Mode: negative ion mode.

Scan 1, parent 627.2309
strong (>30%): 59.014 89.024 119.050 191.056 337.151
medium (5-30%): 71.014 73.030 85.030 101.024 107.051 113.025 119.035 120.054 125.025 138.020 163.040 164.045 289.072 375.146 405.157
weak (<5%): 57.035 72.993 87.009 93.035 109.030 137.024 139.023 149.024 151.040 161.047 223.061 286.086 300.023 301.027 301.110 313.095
Peaks explained: 191.056 C7H11O6-, 163.040 C9H7O3-, 119.050 C8H7O-, 89.024 C3H5O3-, 71.014 C3H3O2-, 59.014 C2H3O2-. C33H34F3N2O7- fits the precursor and fragments; [M-H]- of C33H35F3N2O7. Structure not assigned. Collision energy 27.5.

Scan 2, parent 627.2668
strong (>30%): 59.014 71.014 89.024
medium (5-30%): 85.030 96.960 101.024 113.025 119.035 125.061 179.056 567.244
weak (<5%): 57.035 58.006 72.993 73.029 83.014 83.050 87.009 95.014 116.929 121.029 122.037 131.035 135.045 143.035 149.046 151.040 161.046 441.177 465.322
Assigned ions: 179.056 C6H11O6-, 89.024 C3H5O3-, 71.014 C3H3O2-, 59.014 C2H3O2-. Composition C30H43O14-; not identified further. Confidence 0.97. Collision energy 27.5.

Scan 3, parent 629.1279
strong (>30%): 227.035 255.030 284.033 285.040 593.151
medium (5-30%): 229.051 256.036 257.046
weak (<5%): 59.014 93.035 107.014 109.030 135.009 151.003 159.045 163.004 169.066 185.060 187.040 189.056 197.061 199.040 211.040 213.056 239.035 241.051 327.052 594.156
Fragments: 593.151 C27H29O15-, 285.040 C15H9O6-, 227.035 C13H7O4-. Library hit: kaempferol-3-O-rutinoside; C27H30O15; [M+Cl]-; O(CC1OC(Oc2c(-c3ccc(O)cc3)oc3cc(O)cc(O)c3c2=O)C(O)C(O)C1O)C1OC(C)C(O)C(O)C1O. Stereochemistry is not determined. Belongs to Phenylpropanoids and polyketides / Flavonoids. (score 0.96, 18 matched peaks). Collision energy 27.5.

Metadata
Source given for the study: Illicium henryi
MS platform: Q Exactive
Study: Reference metabolome of Illicium henryi, several tissues, redundant spectra removed
